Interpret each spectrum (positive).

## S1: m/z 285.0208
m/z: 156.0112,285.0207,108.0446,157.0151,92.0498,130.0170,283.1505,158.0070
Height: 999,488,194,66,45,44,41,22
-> Sulfachloropyridazine, Nc1ccc(S(=O)(=O)Nc2ccc(Cl)nn2)cc1; C10H9ClN4O2S, [M+H]+. No standard was run. Likely class: Benzene and substituted derivatives. Estimated probability 0.91. RT = 147 s.
Fragment ions: m/z 92.0498 C6H6N+ (loss of C4H4ClN3O2S) | m/z 108.0446 C6H6NO+ (loss of C4H4ClN3OS) | m/z 130.0170 C4H5ClN3+ (loss of C6H5NO2S) | m/z 156.0112 C6H6NO2S+ (loss of C4H4ClN3) | m/z 285.0207 C10H10ClN4O2S+ precursor
Candidates for C10H9ClN4O2S [M+H]+, with the chance of each: Sulfachloropyridazine, Nc1ccc(S(=O)(=O)Nc2ccc(Cl)nn2)cc1, p=0.91 | Sulfaclozine, Nc1ccc(S(=O)(=O)Nc2cncc(Cl)n2)cc1, p=0.04 | not listed, p=0.05

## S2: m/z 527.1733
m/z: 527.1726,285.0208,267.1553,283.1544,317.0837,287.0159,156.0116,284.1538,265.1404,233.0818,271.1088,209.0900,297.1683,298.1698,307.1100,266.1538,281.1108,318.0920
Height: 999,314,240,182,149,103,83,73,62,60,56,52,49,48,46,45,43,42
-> The ion is C22H32NaO13+. Estimated probability 0.91. RT = 146 s.
Fragment ions: m/z 265.1404 C13H22NaO4+ | m/z 267.1553 C13H24NaO4+ | m/z 283.1544 C15H23O5+ | m/z 285.0208 C9H10NaO9+ | m/z 297.1683 C16H25O5+ | m/z 317.0837 C11H18NaO9+ | m/z 527.1726 C22H32NaO13+ precursor

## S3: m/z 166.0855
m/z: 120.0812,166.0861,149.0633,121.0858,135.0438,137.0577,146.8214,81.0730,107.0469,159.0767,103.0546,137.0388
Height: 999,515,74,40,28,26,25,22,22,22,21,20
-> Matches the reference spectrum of Phenylalanine. Formula C9H11NO2, ion [M+H]+, structure c1ccc(CC(N)C(=O)O)cc1. RT = 33 s.
Fragment ions: m/z 103.0546 C8H7+ (loss of CH5NO2) | m/z 120.0812 C8H10N+ (loss of CH2O2) | m/z 166.0861 C9H12NO2+ precursor

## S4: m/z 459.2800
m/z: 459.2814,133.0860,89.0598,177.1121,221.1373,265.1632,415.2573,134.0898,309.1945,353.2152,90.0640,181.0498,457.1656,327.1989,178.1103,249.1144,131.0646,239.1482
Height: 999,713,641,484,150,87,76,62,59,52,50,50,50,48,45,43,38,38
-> Tentative: decaethylene glycol (C20H42O11, [M+H]+), OCCOCCOCCOCCOCCOCCOCCOCCOCCOCCO, or a close isomer. RT = 151 s.
Fragment ions: m/z 89.0598 C4H9O2+ | m/z 133.0860 C6H13O3+ | m/z 177.1121 C8H17O4+ | m/z 221.1373 C10H21O5+ | m/z 239.1482 C10H23O6+ | m/z 265.1632 C12H25O6+ (loss of C8H18O5) | m/z 353.2152 C16H33O8+ (loss of C4H10O3) | m/z 459.2814 C20H43O11+ precursor

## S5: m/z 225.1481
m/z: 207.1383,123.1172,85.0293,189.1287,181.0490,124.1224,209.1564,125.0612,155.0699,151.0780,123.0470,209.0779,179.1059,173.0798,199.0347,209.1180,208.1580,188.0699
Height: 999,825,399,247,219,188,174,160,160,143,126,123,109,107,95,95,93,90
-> The ion is C13H21O3+. Estimated probability 0.98. RT = 127 s.
Fragment ions: m/z 123.1172 C9H15+ (loss of C4H6O3) | m/z 155.0699 C8H11O3+ (loss of C5H10) | m/z 179.1059 C11H15O2+ (loss of C2H6O) | m/z 207.1383 C13H19O2+ (loss of H2O)
Candidates for C13H20O3 [M+H]+, with the chance of each: CC(=O)C=CC12OC1(C)CC(O)CC2(C)C, p=0.07 | CC1=CC(=O)C2(O1)C(C)(C)CCCC2(C)O (in silico), p=0.03 | not listed, p=0.90

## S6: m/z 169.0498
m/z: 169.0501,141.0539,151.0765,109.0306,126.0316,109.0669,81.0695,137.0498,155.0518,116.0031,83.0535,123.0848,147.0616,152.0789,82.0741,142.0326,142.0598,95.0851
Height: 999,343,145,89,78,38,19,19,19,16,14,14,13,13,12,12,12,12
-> C8H9O4+; most likely C8H8O4 as [M+H]+. No structure assigned. Estimated probability 0.99. RT = 92 s.
Fragment ions: m/z 81.0695 C6H9+ (loss of C2O4) | m/z 126.0316 C6H6O3+• | m/z 141.0539 C7H9O3+ (loss of CO) | m/z 169.0501 C8H9O4+ precursor
Candidates for C8H8O4 [M+H]+, with the chance of each: 2,6-Dimethoxyquinone, COC1=CC(=O)C=C(OC)C1=O, p=0.35 | 3-methoxy-5-methylcyclohex-5-ene-1,2,4-trione, COC1C(=O)C(=O)C=C(C)C1=O, p=0.06 | not listed, p=0.59

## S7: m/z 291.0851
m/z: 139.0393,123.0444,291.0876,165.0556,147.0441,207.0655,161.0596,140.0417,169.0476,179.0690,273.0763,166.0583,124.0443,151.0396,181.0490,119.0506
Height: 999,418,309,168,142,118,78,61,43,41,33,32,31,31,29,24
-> [M+H]+ of epicatechin (C15H14O6); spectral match. Oc1cc(O)c2c(c1)OC(c1ccc(O)c(O)c1)C(O)C2 The isomer 3`,4,4`,5,7-Pentahydroxyflavan (Oc1cc(O)c2c(c1)OC(c1ccc(O)c(O)c1)CC2O) fits about as well. RT = 100 s.
Fragment ions: m/z 123.0444 C7H7O2+ (loss of C8H8O4) | m/z 139.0393 C7H7O3+ (loss of C8H8O3) | m/z 147.0441 C9H7O2+ (loss of C6H8O4) | m/z 151.0396 C8H7O3+ (loss of C7H8O3) | m/z 161.0596 C10H9O2+ (loss of C5H6O4) | m/z 179.0690 C10H11O3+ (loss of C5H4O3) | m/z 181.0490 C9H9O4+ (loss of C6H6O2) | m/z 207.0655 C11H11O4+ (loss of C4H4O2) | m/z 273.0763 C15H13O5+ (loss of H2O) | m/z 291.0876 C15H15O6+ precursor

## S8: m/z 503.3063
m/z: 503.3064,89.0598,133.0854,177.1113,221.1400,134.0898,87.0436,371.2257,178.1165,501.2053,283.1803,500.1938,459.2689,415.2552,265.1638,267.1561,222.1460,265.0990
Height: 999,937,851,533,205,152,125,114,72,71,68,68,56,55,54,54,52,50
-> undecaethylene glycol, OCCOCCOCCOCCOCCOCCOCCOCCOCCOCCOCCO; C22H46O12, [M+H]+. No standard was run. Estimated probability 0.92. RT = 155 s.
Fragment ions: m/z 87.0436 C4H7O2+ | m/z 89.0598 C4H9O2+ | m/z 133.0854 C6H13O3+ | m/z 177.1113 C8H17O4+ | m/z 265.1638 C12H25O6+ | m/z 371.2257 C16H35O9+ (loss of C6H12O3) | m/z 503.3064 C22H47O12+ precursor
Candidates for C22H46O12 [M+H]+, with the chance of each: undecaethylene glycol, OCCOCCOCCOCCOCCOCCOCCOCCOCCOCCOCCO, p=0.92 | not listed, p=0.08
